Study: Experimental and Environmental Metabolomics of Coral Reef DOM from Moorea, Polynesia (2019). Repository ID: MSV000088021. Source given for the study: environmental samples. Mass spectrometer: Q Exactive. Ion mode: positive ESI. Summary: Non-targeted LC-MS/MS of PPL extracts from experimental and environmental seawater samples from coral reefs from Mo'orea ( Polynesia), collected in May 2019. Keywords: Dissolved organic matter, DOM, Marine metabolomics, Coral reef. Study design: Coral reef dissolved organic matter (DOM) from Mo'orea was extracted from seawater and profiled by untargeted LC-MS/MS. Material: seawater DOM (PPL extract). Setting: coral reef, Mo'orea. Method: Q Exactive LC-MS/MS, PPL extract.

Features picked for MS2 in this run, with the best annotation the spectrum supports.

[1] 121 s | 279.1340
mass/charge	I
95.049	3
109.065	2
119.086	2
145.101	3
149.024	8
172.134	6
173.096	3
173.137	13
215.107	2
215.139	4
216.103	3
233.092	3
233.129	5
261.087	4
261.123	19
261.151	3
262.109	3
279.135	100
The ion is C14H19N2O4+.
Peaks:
  95.049 C6H7O+
  109.065 C7H9O+
  119.086 C9H11+
  145.101 C11H13+
  149.024 C8H5O3+
  173.096 C12H13O+
  216.103 C13H14NO2+ (CH5NO2 lost)
  233.092 C12H13N2O3+ (C2H6O lost)
  233.129 C13H17N2O2+ (CH2O2 lost)
  261.123 C14H17N2O3+ (H2O lost)
  279.135 C14H19N2O4+ precursor

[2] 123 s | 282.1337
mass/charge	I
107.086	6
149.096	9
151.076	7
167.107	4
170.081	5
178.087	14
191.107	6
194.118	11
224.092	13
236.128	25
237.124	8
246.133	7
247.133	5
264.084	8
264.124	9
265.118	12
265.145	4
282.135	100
Likely formula C14H19NO5 ([M+H]+, ion C14H20NO5+).
Chance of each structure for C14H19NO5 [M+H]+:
  0.22 CC(=O)C=CC=C(C)C1CNC(C(=O)O)C1CC(=O)O (in silico)
  0.78 none of these
Peaks:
  107.086 C8H11+
  149.096 C10H13O+
  151.076 C9H11O2+
  167.107 C10H15O2+
  170.081 C8H12NO3+
  178.087 C10H12NO2+
  191.107 C12H15O2+ (C2H5NO3 lost)
  194.118 C11H16NO2+ (C3H4O3 lost)
  224.092 C11H14NO4+ (C3H6O lost)
  236.128 C13H18NO3+ (CH2O2 lost)
  264.124 C14H18NO4+ (H2O lost)
  282.135 C14H20NO5+ precursor

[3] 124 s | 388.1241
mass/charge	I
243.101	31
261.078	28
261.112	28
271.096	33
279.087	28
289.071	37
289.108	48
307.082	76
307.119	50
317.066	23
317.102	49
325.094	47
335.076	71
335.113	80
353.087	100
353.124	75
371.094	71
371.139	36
Likely formula C16H18O10 ([M+NH4]+, ion C16H22NO10+).
Peaks:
  243.101 C15H15O3+
  261.112 C15H17O4+
  279.087 C14H15O6+
  289.071 C15H13O6+ (CH9NO4 lost)
  307.082 C15H15O7+ (CH7NO3 lost)
  317.066 C16H13O7+ (H9NO3 lost)
  335.076 C16H15O8+ (2 H2O + NH3 lost)
  353.087 C16H17O9+ (H2O + NH3 lost)

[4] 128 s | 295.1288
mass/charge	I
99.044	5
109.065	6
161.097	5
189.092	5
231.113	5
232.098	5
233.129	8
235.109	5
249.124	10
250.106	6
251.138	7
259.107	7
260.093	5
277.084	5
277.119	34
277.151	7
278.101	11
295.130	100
The ion is C14H19N2O5+.
Peaks:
  99.044 C5H7O2+
  109.065 C7H9O+
  161.097 C11H13O+
  189.092 C12H13O2+
  231.113 C13H15N2O2+ (CH2O2 + H2O lost)
  233.129 C13H17N2O2+ (CH2O3 lost)
  249.124 C13H17N2O3+ (CH2O2 lost)
  251.138 C13H19N2O3+ (CO2 lost)
  277.119 C14H17N2O4+ (H2O lost)
  295.130 C14H19N2O5+ precursor

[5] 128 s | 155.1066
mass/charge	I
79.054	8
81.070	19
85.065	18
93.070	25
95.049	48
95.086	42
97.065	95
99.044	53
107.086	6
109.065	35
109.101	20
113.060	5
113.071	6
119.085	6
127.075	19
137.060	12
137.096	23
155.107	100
The ion is C9H15O2+.
Peaks:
  79.054 C6H7+ (C3H8O2 lost)
  81.070 C6H9+ (C3H6O2 lost)
  85.065 C5H9O+ (C4H6O lost)
  93.070 C7H9+ (C2H6O2 lost)
  95.049 C6H7O+ (C3H8O lost)
  95.086 C7H11+ (C2H4O2 lost)
  97.065 C6H9O+ (C3H6O lost)
  99.044 C5H7O2+ (C4H8 lost)
  107.086 C8H11+ (CH4O2 lost)
  109.065 C7H9O+ (C2H6O lost)
  109.101 C8H13+ (CH2O2 lost)
  113.060 C6H9O2+ (C3H6 lost)
  119.085 C9H11+ (2 H2O lost)
  127.075 C7H11O2+ (C2H4 lost)
  137.096 C9H13O+ (H2O lost)
  155.107 C9H15O2+ precursor

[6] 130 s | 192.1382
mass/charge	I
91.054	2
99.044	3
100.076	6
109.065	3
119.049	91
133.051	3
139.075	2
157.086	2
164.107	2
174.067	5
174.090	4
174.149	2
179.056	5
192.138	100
The ion is C12H18NO+. Likely class: Benzene and substituted derivatives.
Peaks:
  100.076 C5H10NO+ (C7H8 lost)
  119.049 C8H7O+ (C4H11N lost)
  192.138 C12H18NO+ precursor

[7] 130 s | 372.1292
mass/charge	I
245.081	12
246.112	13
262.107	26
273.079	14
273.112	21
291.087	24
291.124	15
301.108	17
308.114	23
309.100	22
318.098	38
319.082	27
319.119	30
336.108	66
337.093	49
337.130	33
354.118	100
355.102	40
The ion is C16H22NO9+.
Peaks:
  245.081 C14H13O4+
  246.112 C14H16NO3+
  262.107 C14H16NO4+
  291.087 C15H15O6+ (CH7NO3 lost)
  318.098 C16H16NO6+ (3 H2O lost)
  319.082 C16H15O7+ (2 H2O + NH3 lost)
  336.108 C16H18NO7+ (2 H2O lost)
  354.118 C16H20NO8+ (H2O lost)
  355.102 C16H19O9+ (NH3 lost)

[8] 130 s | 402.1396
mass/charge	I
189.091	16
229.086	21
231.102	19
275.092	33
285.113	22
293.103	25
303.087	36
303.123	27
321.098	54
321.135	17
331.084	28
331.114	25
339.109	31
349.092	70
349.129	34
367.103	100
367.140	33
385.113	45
Likely formula C17H20O10 ([M+NH4]+, ion C17H24NO10+).
Peaks:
  189.091 C12H13O2+
  229.086 C14H13O3+
  231.102 C14H15O3+
  275.092 C15H15O5+
  303.087 C16H15O6+ (CH9NO4 lost)
  321.098 C16H17O7+ (CH7NO3 lost)
  349.092 C17H17O8+ (2 H2O + NH3 lost)
  367.103 C17H19O9+ (H2O + NH3 lost)
  385.113 C17H21O10+ (NH3 lost)

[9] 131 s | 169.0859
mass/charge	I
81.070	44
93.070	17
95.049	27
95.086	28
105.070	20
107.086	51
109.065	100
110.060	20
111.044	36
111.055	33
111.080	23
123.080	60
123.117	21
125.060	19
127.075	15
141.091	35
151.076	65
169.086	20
The ion is C9H13O3+.
Chance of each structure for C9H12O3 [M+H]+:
  0.18 3-methyl-2-(3-oxobutyl)-2H-furan-5-one, CC(=O)CCC1OC(=O)C=C1C
  0.04 Epoxyoxophorone, CC1(C)CC(=O)C2OC2(C)C1=O
  0.03 2-(3-oxobutyl)cyclopentane-1,3-dione, CC(=O)CCC1C(=O)CCC1=O
  0.03 CC(=O)CCC1=C(C)COC1=O (in silico)
  0.72 none of these
Peaks:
  81.070 C6H9+ (C3H4O3 lost)
  93.070 C7H9+ (C2H4O3 lost)
  95.049 C6H7O+ (C3H6O2 lost)
  95.086 C7H11+ (C2H2O3 lost)
  105.070 C8H9+ (CH2O2 + H2O lost)
  107.086 C8H11+ (CH2O3 lost)
  109.065 C7H9O+ (C2H4O2 lost)
  111.044 C6H7O2+ (C3H6O lost)
  111.080 C7H11O+ (C2H2O2 lost)
  125.060 C7H9O2+ (C2H4O lost)
  127.075 C7H11O2+ (C2H2O lost)
  141.091 C8H13O2+ (CO lost)
  151.076 C9H11O2+ (H2O lost)
  169.086 C9H13O3+ precursor

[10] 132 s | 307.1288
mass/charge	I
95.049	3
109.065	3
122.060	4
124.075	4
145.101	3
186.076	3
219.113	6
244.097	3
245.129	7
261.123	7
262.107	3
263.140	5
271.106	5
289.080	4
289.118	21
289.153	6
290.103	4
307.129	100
The ion is C15H19N2O5+.
Peaks:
  95.049 C6H7O+
  109.065 C7H9O+
  122.060 C7H8NO+
  124.075 C7H10NO+
  145.101 C11H13+
  186.076 C8H12NO4+
  219.113 C12H15N2O2+ (C3H4O3 lost)
  244.097 C14H14NO3+ (CH5NO2 lost)
  245.129 C14H17N2O2+ (CH2O3 lost)
  261.123 C14H17N2O3+ (CH2O2 lost)
  262.107 C14H16NO4+ (CH3NO lost)
  263.140 C14H19N2O3+ (CO2 lost)
  289.118 C15H17N2O4+ (H2O lost)
  290.103 C15H16NO5+ (NH3 lost)
  307.129 C15H19N2O5+ precursor

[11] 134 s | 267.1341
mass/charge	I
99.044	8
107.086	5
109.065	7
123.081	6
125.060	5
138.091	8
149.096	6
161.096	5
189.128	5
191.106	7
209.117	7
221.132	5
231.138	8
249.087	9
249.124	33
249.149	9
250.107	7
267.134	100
Tentative composition C13H19N2O4+.
Peaks:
  99.044 C5H7O2+
  107.086 C8H11+
  109.065 C7H9O+
  125.060 C7H9O2+
  138.091 C8H12NO+
  149.096 C10H13O+
  161.096 C11H13O+
  191.106 C12H15O2+ (CH4N2O2 lost)
  209.117 C12H17O3+ (CH2N2O lost)
  249.124 C13H17N2O3+ (H2O lost)
  250.107 C13H16NO4+ (NH3 lost)
  267.134 C13H19N2O4+ precursor

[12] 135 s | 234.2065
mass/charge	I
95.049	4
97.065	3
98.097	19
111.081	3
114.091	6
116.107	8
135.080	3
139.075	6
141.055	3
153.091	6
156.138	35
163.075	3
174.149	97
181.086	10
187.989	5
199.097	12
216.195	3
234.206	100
Likely formula C12H27NO3 ([M+H]+, ion C12H28NO3+). Likely class: Organooxygen compounds.
Peaks:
  95.049 C6H7O+
  98.097 C6H12N+
  114.091 C6H12NO+
  116.107 C6H14NO+
  156.138 C9H18NO+ (C3H10O2 lost)
  174.149 C9H20NO2+ (C3H8O lost)
  234.206 C12H28NO3+ precursor

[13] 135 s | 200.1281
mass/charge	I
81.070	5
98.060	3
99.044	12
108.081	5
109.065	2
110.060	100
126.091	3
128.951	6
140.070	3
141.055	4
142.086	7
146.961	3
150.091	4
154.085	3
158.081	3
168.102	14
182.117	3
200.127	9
The ion is C10H18NO3+.
Peaks:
  81.070 C6H9+
  99.044 C5H7O2+
  108.081 C7H10N+ (C3H8O3 lost)
  110.060 C6H8NO+ (C4H10O2 lost)
  142.086 C7H12NO2+ (C3H6O lost)
  150.091 C9H12NO+ (CH6O2 lost)
  168.102 C9H14NO2+ (CH4O lost)
  200.127 C10H18NO3+ precursor

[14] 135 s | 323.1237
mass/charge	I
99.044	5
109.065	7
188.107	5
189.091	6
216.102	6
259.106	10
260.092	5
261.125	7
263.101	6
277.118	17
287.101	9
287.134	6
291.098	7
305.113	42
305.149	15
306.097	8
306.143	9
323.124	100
The ion is C15H19N2O6+.
Peaks:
  99.044 C5H7O2+
  109.065 C7H9O+
  188.107 C12H14NO+
  189.091 C12H13O2+
  216.102 C13H14NO2+
  259.106 C11H17NO6+•
  260.092 C14H14NO4+ (CH5NO2 lost)
  277.118 C14H17N2O4+ (CH2O2 lost)
  291.098 C14H15N2O5+ (CH4O lost)
  305.113 C15H17N2O5+ (H2O lost)
  306.097 C15H16NO6+ (NH3 lost)
  323.124 C15H19N2O6+ precursor

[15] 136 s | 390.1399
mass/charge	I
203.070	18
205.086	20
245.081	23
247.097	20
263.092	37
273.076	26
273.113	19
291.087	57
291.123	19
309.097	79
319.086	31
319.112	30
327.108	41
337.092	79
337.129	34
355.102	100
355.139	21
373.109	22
Likely formula C16H20O10 ([M+NH4]+, ion C16H24NO10+).
Peaks:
  203.070 C12H11O3+
  205.086 C12H13O3+
  245.081 C14H13O4+
  247.097 C14H15O4+
  263.092 C14H15O5+
  273.076 C15H13O5+
  291.087 C15H15O6+ (CH9NO4 lost)
  309.097 C15H17O7+ (CH7NO3 lost)
  327.108 C15H19O8+ (CH5NO2 lost)
  337.092 C16H17O8+ (2 H2O + NH3 lost)
  355.102 C16H19O9+ (H2O + NH3 lost)

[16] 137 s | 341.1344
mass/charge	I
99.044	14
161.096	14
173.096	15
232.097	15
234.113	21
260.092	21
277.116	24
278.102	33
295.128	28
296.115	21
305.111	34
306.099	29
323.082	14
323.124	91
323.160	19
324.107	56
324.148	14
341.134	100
The ion is C15H21N2O7+.
Peaks:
  99.044 C5H7O2+
  161.096 C11H13O+
  173.096 C12H13O+
  232.097 C13H14NO3+
  234.113 C13H16NO3+
  260.092 C14H14NO4+ (CH7NO3 lost)
  278.102 C14H16NO5+ (CH5NO2 lost)
  295.128 C14H19N2O5+ (CH2O2 lost)
  323.124 C15H19N2O6+ (H2O lost)
  341.134 C15H21N2O7+ precursor

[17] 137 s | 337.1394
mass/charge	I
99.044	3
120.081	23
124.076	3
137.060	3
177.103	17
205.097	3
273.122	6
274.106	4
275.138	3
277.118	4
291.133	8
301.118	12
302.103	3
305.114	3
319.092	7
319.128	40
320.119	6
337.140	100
The ion is C16H21N2O6+.
Peaks:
  99.044 C5H7O2+
  120.081 C8H10N+
  124.076 C7H10NO+
  137.060 C8H9O2+
  177.103 C10H13N2O+
  205.097 C11H13N2O2+
  273.122 C12H19NO6+•
  277.118 C14H17N2O4+ (C2H4O2 lost)
  291.133 C15H19N2O4+ (CH2O2 lost)
  301.118 C16H17N2O4+ (2 H2O lost)
  302.103 C16H16NO5+ (H2O + NH3 lost)
  305.114 C15H17N2O5+ (CH4O lost)
  319.128 C16H19N2O5+ (H2O lost)
  337.140 C16H21N2O6+ precursor

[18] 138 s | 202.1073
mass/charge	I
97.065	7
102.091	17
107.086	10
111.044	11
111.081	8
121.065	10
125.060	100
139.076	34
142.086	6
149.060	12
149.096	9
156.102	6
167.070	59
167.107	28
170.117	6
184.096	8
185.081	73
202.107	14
The ion is C9H16NO4+.
Peaks:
  97.065 C6H9O+
  107.086 C8H11+ (CH5NO4 lost)
  111.044 C6H7O2+ (C3H9NO2 lost)
  111.081 C7H11O+ (C2H5NO3 lost)
  121.065 C8H9O+ (CH7NO3 lost)
  125.060 C7H9O2+ (C2H7NO2 lost)
  139.076 C8H11O2+ (CH5NO2 lost)
  149.060 C9H9O2+ (2 H2O + NH3 lost)
  156.102 C8H14NO2+ (CH2O2 lost)
  167.070 C9H11O3+ (H2O + NH3 lost)
  185.081 C9H13O4+ (NH3 lost)
  202.107 C9H16NO4+ precursor

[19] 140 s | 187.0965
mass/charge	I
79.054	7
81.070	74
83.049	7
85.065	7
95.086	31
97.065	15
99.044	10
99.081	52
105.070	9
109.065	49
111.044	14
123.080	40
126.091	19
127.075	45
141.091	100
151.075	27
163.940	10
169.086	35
The ion is C9H15O4+.
Peaks:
  79.054 C6H7+
  81.070 C6H9+
  83.049 C5H7O+
  85.065 C5H9O+
  95.086 C7H11+ (C2H4O4 lost)
  97.065 C6H9O+ (C3H6O3 lost)
  99.044 C5H7O2+ (C4H8O2 lost)
  99.081 C6H11O+ (C3H4O3 lost)
  105.070 C8H9+ (CH6O4 lost)
  109.065 C7H9O+ (C2H6O3 lost)
  111.044 C6H7O2+ (C3H8O2 lost)
  127.075 C7H11O2+ (C2H4O2 lost)
  141.091 C8H13O2+ (CH2O2 lost)
  151.075 C9H11O2+ (2 H2O lost)
  169.086 C9H13O3+ (H2O lost)

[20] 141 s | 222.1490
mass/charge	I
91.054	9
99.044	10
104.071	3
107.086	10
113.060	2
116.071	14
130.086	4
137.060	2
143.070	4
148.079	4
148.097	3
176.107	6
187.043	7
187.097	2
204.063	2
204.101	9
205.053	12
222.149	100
The ion is C13H20NO2+.
Peaks:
  91.054 C7H7+
  99.044 C5H7O2+
  104.071 C4H10NO2+
  107.086 C8H11+
  113.060 C6H9O2+
  116.071 C5H10NO2+
  130.086 C6H12NO2+ (C7H8 lost)
  137.060 C8H9O2+ (C5H11N lost)
  176.107 C11H14NO+ (C2H6O lost)
  222.149 C13H20NO2+ precursor
